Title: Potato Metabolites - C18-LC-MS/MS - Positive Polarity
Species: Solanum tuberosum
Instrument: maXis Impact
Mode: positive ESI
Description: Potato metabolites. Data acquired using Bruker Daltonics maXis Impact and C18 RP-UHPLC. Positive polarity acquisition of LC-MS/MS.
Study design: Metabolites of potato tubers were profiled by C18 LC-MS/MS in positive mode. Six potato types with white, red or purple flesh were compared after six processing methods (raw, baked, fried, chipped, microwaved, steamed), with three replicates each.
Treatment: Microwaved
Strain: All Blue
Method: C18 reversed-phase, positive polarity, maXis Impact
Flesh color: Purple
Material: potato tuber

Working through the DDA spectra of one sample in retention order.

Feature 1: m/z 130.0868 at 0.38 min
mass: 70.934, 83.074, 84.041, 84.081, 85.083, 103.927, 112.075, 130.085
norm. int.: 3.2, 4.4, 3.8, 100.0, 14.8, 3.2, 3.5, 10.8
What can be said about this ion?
Composition C6H12NO2+; not identified further.
Annotated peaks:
m/z 84.081 C5H10N+ (CH2O2 lost)
m/z 130.085 C6H12NO2+ (precursor)

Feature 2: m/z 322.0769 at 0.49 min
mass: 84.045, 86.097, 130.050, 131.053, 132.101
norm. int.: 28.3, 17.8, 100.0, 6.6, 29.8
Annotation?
Likely formula C11H15NO10 ([M+H]+, ion C11H16NO10+). Likely class: Carboxylic acids and derivatives.
Structure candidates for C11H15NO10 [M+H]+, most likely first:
35% O=C(O)CCC(NC(=O)CC(O)(CC(=O)O)C(=O)O)C(=O)O
11% O=C(O)CCC(NC(=O)C(O)(CC(=O)O)CC(=O)O)C(=O)O
9% NC(CCC(=O)OC(=O)CC(O)(CC(=O)O)C(=O)O)C(=O)O
8% NC(CCC(=O)OC(CC(=O)O)(CC(=O)O)C(=O)O)C(=O)O
7% NC(CCC(=O)OC(C(=O)O)C(CC(=O)O)C(=O)O)C(=O)O
30% not listed
Annotated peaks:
m/z 84.045 C4H6NO+
m/z 86.097 C5H12N+
m/z 130.050 C5H8NO3+

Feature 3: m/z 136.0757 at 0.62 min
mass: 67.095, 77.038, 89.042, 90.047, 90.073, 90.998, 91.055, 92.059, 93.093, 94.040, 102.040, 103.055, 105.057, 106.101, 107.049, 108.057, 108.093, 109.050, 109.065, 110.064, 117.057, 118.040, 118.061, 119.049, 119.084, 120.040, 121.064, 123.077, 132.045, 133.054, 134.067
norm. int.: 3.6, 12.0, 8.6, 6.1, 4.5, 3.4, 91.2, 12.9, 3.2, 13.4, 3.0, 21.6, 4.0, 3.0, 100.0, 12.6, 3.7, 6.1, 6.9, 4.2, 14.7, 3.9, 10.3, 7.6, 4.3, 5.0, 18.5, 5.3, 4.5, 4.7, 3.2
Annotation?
Composition C8H10NO+; not identified further. Possibly formed in the source.
Annotated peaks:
m/z 77.038 C6H5+ (C2H5NO lost)
m/z 91.055 C7H7+ (CH3NO lost)
m/z 107.049 C7H7O+ (CH3N lost)
m/z 108.057 C7H8O+•
m/z 109.065 C7H9O+ (HCN lost)
m/z 117.057 C8H7N+•
m/z 119.049 C8H7O+ (NH3 lost)

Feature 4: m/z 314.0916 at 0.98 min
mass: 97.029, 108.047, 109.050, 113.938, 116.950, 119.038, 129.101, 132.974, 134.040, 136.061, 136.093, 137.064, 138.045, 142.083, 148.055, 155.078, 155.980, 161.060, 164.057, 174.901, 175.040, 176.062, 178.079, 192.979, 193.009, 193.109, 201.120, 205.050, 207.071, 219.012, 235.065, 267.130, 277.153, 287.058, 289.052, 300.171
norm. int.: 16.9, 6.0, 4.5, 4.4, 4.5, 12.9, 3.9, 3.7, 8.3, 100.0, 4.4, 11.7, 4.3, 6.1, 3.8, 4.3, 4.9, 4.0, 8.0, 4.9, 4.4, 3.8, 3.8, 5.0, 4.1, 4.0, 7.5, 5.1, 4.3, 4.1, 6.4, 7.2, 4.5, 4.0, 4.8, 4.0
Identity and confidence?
Likely formula C11H15N5O4S ([M+H]+, ion C11H16N5O4S+).
Structure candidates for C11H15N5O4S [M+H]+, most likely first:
15% 5'-Deoxy-5'-(methylsulfinyl)adenosine, C[S+]([O-])CC1OC(n2cnc3c(N)ncnc32)C(O)C1O
5% CSC1(n2cnc3c(N)ncnc32)OC(CO)C(O)C1O
80% not listed
Annotated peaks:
m/z 108.047 C3H10NOS+
m/z 164.057 C6H6N5O+
m/z 193.109 C9H13N4O+
m/z 207.071 C9H11N4S+
m/z 235.065 C10H11N4OS+ (CH5NO3 lost)

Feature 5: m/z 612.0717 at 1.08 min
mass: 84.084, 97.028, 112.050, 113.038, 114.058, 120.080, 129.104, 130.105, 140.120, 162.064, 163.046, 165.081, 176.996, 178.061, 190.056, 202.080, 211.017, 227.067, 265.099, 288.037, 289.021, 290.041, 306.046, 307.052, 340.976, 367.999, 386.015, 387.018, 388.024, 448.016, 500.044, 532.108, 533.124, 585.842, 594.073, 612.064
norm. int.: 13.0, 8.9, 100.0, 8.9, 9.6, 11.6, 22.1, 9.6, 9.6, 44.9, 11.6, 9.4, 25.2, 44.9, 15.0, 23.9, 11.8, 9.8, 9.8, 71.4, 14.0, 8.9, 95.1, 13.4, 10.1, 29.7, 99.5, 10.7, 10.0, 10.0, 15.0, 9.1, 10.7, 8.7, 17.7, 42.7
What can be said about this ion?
Likely formula C18H23N5O15P2 ([M+H]+, ion C18H24N5O15P2+). Likely class: Pyrimidine nucleotides.
Structure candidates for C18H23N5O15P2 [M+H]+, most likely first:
11% Nc1ccn(C2OC3COP(=O)(O)OC4C(COP(=O)(O)OC3C2O)OC(n2ccc(=O)[nH]c2=O)C4O)c(=O)n1
6% Nc1ccn(C2OC(COP(=O)(O)OC3C(CO)OC(n4ccc(=O)[nH]c4=O)C3O)C3OP(=O)(O)OC32)c(=O)n1 (in silico)
83% not listed
Annotated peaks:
m/z 97.028 C5H5O2+
m/z 112.050 C4H6N3O+
m/z 113.038 C9H5+
m/z 120.080 C8H10N+
m/z 178.061 C8H8N3O2+
m/z 532.108 C18H23N5O12P+ (HPO3 lost)

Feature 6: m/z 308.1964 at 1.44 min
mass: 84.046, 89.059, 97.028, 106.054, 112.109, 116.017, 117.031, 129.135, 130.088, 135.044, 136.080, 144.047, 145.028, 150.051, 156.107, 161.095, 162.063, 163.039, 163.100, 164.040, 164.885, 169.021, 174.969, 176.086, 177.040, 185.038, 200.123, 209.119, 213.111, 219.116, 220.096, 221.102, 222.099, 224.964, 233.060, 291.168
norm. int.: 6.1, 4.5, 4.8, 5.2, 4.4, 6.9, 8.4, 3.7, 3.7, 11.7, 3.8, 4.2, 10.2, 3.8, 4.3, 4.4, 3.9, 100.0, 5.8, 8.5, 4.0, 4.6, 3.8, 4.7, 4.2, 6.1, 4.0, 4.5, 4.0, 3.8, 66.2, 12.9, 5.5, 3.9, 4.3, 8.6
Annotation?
Likely formula C16H25N3O3 ([M+H]+, ion C16H26N3O3+).
Structure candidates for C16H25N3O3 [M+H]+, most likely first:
33% N-caffeoylspermidine, NCCCCNCCCNC(=O)C=Cc1ccc(O)c(O)c1
14% NCCCNCCCCNC(=O)C=Cc1ccc(O)c(O)c1 (in silico)
53% not listed
Annotated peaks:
m/z 97.028 C5H5O2+
m/z 135.044 C8H7O2+
m/z 145.028 C9H5O2+
m/z 163.039 C9H7O3+
m/z 220.096 C12H14NO3+ (C4H12N2 lost)
m/z 291.168 C16H23N2O3+ (NH3 lost)

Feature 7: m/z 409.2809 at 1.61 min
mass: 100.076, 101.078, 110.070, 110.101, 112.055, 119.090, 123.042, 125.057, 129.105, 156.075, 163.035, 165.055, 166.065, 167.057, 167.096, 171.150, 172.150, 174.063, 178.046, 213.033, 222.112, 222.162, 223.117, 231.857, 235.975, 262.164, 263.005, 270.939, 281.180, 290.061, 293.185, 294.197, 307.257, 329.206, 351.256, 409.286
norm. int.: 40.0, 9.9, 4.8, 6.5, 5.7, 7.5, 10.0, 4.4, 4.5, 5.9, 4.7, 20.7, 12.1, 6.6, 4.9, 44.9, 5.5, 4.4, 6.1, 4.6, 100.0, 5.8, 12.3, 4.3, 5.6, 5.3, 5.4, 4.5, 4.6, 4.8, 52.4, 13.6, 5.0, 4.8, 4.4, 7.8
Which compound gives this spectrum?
Likely formula C21H36N4O4 ([M+H]+, ion C21H37N4O4+). Likely class: Phenols.
Structure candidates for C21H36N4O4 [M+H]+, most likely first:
20% CC(=O)NCCCNCCCCNCCCNC(=O)CCc1ccc(O)c(O)c1 (in silico)
3% CC(=O)NCCCNCCCCN(CCCN)C(=O)CCc1ccc(O)c(O)c1 (in silico)
77% not listed
Annotated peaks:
m/z 100.076 C5H10NO+
m/z 125.057 C2H9N2O4+
m/z 165.055 C9H9O3+
m/z 166.065 C12H8N+
m/z 171.150 C9H19N2O+
m/z 222.112 C12H16NO3+
m/z 293.185 C16H25N2O3+
m/z 294.197 C19H24N3+

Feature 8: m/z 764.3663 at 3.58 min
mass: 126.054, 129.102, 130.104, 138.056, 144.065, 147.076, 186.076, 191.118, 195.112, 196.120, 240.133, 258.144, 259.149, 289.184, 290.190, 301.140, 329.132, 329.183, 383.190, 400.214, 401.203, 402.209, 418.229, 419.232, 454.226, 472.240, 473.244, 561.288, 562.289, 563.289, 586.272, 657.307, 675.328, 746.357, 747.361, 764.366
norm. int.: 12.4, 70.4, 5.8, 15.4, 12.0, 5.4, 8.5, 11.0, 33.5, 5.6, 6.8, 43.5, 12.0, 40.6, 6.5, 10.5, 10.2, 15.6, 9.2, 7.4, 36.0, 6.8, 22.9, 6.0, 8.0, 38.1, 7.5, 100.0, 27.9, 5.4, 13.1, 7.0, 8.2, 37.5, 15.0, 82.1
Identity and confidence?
Likely formula C31H53N7O15 ([M+H]+, ion C31H54N7O15+). Likely class: Polypeptides.
Structure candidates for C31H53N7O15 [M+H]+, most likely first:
52% CC(=O)NC1C(O)OC(CO)C(O)C1OC(C)C(=O)NC(C)C(=O)NC(CCC(=O)NC(CCCCN)C(=O)NC(C)C(=O)NC(C)C(=O)O)C(=O)O
48% not listed
Annotated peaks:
m/z 126.054 C6H8NO2+
m/z 129.102 C6H13N2O+
m/z 144.065 C6H10NO3+
m/z 147.076 C5H11N2O3+
m/z 191.118 C11H15N2O+
m/z 195.112 C10H15N2O2+
m/z 196.120 C8H14N5O+
m/z 561.288 C23H41N6O10+
m/z 657.307 C28H45N6O12+
m/z 746.357 C31H52N7O14+ (H2O lost)
m/z 764.366 C31H54N7O15+ (precursor)

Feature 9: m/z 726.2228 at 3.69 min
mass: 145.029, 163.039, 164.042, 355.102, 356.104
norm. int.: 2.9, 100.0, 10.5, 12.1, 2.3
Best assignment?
Likely formula C32H36O18 ([M+NH4]+, ion C32H40NO18+). Likely class: Organooxygen compounds.
Annotated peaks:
m/z 163.039 C9H7O3+
m/z 355.102 C16H19O9+

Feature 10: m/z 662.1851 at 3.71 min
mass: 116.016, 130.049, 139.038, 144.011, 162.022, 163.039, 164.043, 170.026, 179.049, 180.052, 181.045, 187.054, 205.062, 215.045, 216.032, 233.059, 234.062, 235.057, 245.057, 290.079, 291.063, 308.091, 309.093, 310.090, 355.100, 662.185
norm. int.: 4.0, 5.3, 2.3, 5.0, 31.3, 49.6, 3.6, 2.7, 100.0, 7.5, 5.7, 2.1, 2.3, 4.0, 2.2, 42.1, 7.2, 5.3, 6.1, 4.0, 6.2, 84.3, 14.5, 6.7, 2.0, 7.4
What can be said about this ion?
Composition C26H36N3O15S+; not identified further. Likely class: Carboxylic acids and derivatives.
Annotated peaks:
m/z 130.049 C5H8NO3+
m/z 144.011 C5H6NO2S+
m/z 162.022 C5H8NO3S+
m/z 163.039 C9H7O3+
m/z 181.045 C4H9N2O6+
m/z 215.045 C11H7N2O3+
m/z 245.057 C9H13N2O4S+
m/z 662.185 C26H36N3O15S+ (precursor)

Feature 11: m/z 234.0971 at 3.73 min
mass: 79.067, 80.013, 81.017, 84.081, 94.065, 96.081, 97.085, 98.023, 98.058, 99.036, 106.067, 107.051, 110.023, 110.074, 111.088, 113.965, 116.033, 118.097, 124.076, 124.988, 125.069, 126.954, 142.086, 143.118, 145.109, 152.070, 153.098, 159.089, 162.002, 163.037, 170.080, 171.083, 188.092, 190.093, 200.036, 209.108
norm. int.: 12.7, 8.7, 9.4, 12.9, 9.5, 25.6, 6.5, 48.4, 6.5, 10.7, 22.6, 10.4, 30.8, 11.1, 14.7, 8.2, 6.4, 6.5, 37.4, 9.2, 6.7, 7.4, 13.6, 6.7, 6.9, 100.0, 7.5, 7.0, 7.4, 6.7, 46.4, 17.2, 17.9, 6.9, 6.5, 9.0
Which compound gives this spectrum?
Likely formula C9H15NO6 ([M+H]+, ion C9H16NO6+). Likely class: Carboxylic acids and derivatives.
Structure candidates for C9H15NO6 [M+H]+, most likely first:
45% CC(C)C(NC(=O)C(O)CC(=O)O)C(=O)O
18% 2-[(1-carboxy-2-methylpropyl)amino]butanedioic acid, CC(C)C(NC(CC(=O)O)C(=O)O)C(=O)O
4% CC(C)C(O)C1(C(=O)O)NC(=O)C(O)C1O
33% not listed
Annotated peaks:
m/z 80.013 C4H2NO+
m/z 81.017 CH5O4+
m/z 84.081 C5H10N+
m/z 94.065 C6H8N+
m/z 96.081 C6H10N+
m/z 98.023 C4H4NO2+
m/z 110.023 C5H4NO2+
m/z 116.033 C4H6NO3+
m/z 124.076 C7H10NO+
m/z 142.086 C7H12NO2+ (C2H4O4 lost)
m/z 152.070 C8H10NO2+ (CH6O4 lost)
m/z 162.002 C4H4NO6+ (C5H12 lost)
m/z 170.080 C8H12NO3+ (CH2O2 + H2O lost)
m/z 188.092 C8H14NO4+ (CH2O2 lost)

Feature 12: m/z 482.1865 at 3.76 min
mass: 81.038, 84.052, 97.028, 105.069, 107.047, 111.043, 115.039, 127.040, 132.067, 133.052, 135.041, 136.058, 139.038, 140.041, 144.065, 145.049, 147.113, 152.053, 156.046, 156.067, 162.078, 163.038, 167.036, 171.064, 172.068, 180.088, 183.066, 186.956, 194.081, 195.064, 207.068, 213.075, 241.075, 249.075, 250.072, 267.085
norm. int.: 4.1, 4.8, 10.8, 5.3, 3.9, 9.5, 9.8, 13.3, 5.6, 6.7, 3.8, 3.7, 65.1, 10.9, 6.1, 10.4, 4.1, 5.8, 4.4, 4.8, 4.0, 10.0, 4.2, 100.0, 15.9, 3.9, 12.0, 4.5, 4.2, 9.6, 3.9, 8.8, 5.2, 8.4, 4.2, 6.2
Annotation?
Likely formula C19H28O13 ([M+NH4]+, ion C19H32NO13+).
Annotated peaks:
m/z 97.028 C5H5O2+
m/z 105.069 C8H9+
m/z 111.043 C6H7O2+
m/z 115.039 C5H7O3+
m/z 127.040 C6H7O3+
m/z 139.038 C7H7O3+
m/z 145.049 C6H9O4+
m/z 163.038 C9H7O3+
m/z 171.064 C8H11O4+
m/z 183.066 C9H11O4+
m/z 194.081 C10H12NO3+
m/z 195.064 C10H11O4+
m/z 213.075 C10H13O5+
m/z 249.075 C13H13O5+
m/z 250.072 C12H12NO5+

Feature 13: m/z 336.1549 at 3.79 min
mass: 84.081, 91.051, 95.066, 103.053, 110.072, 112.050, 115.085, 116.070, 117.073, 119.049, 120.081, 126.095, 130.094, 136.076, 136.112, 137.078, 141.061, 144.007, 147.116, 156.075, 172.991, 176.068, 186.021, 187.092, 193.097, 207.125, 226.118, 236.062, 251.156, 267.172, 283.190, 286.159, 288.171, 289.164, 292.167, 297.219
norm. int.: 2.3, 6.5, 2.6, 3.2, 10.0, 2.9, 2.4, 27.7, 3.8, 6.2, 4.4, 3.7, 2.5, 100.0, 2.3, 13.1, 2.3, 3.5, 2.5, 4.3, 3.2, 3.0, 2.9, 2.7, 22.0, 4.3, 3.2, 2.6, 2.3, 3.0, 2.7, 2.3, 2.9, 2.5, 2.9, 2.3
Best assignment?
Likely formula C16H21N3O5 ([M+H]+, ion C16H22N3O5+). Likely class: Carboxylic acids and derivatives.
Structure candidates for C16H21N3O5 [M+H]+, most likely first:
43% Gly-Tyr-Pro, NCC(=O)NC(Cc1ccc(O)cc1)C(=O)N1CCCC1C(=O)O
5% Tyr-Gly-Pro, NC(Cc1ccc(O)cc1)C(=O)NCC(=O)N1CCCC1C(=O)O
52% not listed
Annotated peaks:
m/z 91.051 C2H7N2O2+
m/z 116.070 C5H10NO2+
m/z 119.049 C8H7O+
m/z 120.081 C8H10N+
m/z 136.076 C8H10NO+
m/z 193.097 C10H13N2O2+

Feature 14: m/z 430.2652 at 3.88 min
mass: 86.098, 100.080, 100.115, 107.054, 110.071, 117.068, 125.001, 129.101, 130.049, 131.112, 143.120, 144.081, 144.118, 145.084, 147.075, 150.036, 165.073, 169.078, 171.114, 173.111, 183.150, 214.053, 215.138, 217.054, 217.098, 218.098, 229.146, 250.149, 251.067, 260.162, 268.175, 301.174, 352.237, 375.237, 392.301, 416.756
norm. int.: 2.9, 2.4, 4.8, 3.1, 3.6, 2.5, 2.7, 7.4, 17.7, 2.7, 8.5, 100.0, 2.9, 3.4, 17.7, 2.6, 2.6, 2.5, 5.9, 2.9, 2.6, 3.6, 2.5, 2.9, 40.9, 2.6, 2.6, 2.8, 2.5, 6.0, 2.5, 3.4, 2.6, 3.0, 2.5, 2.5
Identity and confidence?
Likely formula C19H35N5O6 ([M+H]+, ion C19H36N5O6+).
Annotated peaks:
m/z 144.081 C10H10N+
m/z 217.098 C12H13N2O2+

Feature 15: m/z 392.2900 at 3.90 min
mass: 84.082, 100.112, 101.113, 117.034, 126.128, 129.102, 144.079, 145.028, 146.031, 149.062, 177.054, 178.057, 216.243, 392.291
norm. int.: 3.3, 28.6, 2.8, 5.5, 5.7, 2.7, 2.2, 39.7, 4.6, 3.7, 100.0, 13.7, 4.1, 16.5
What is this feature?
Likely formula C22H37N3O3 ([M+H]+, ion C22H38N3O3+).
Structure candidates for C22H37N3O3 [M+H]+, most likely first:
21% COc1cc(C=CC(=O)N(CCCCN(C)C)CCCCN(C)C)ccc1O (in silico)
79% not listed
Annotated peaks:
m/z 100.112 C6H14N+
m/z 117.034 C8H5O+
m/z 126.128 C8H16N+
m/z 145.028 C9H5O2+
m/z 177.054 C10H9O3+
m/z 216.243 C12H30N3+
m/z 392.291 C22H38N3O3+ (precursor)

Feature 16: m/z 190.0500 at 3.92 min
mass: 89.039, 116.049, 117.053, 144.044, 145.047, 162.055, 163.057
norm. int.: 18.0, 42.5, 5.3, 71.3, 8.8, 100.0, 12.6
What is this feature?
Level 2: Kynurenic acid | C10H7NO3 | [M+H]+ | O=C(O)c1cc(=O)c2ccccc2[nH]1 Ambiguous: 1-oxo-1,2-dihydroisoquinoline-3-carboxylic acid (O=C(O)c1cc2ccccc2c(=O)[nH]1) fits too. (Quinolines and derivatives).
Annotated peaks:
m/z 89.039 C7H5+
m/z 116.049 C8H6N+ (C2H2O3 lost)
m/z 144.044 C9H6NO+ (CH2O2 lost)
m/z 162.055 C9H8NO2+ (CO lost)

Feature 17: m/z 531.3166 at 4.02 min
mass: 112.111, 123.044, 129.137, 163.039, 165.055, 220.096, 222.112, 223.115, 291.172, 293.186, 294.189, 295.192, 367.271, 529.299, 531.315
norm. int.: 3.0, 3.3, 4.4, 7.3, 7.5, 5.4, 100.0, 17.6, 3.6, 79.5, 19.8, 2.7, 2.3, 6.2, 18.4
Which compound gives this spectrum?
Composition C28H43N4O6+; not identified further. Likely class: Phenols.
Annotated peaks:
m/z 129.137 C7H17N2+
m/z 163.039 C9H7O3+
m/z 165.055 C9H9O3+
m/z 220.096 C12H14NO3+
m/z 222.112 C12H16NO3+
m/z 293.186 C16H25N2O3+
m/z 531.315 C28H43N4O6+ (precursor)

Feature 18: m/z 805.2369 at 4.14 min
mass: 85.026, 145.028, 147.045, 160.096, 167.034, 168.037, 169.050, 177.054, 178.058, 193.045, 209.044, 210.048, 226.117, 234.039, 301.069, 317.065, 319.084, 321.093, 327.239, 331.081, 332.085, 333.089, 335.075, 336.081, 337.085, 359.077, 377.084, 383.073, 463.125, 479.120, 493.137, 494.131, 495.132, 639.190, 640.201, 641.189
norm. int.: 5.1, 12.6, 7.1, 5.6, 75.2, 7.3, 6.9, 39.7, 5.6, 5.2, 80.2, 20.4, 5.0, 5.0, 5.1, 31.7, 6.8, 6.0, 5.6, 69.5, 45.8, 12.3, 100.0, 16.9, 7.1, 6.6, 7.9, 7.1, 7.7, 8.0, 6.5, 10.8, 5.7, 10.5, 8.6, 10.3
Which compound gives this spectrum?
Likely formula C34H44O22 ([M+H]+, ion C34H45O22+).
Annotated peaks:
m/z 145.028 C9H5O2+
m/z 147.045 C9H7O2+
m/z 167.034 C8H7O4+
m/z 169.050 C8H9O4+
m/z 177.054 C10H9O3+
m/z 209.044 C10H9O5+
m/z 301.069 C16H13O6+
m/z 317.065 C16H13O7+
m/z 321.093 C23H13O2+
m/z 331.081 C17H15O7+
m/z 335.075 C16H15O8+
m/z 359.077 C18H15O8+
m/z 377.084 C18H17O9+
m/z 463.125 C22H23O11+
m/z 479.120 C22H23O12+
m/z 493.137 C16H29O17+
m/z 495.132 C19H27O15+
m/z 639.190 C29H35O16+
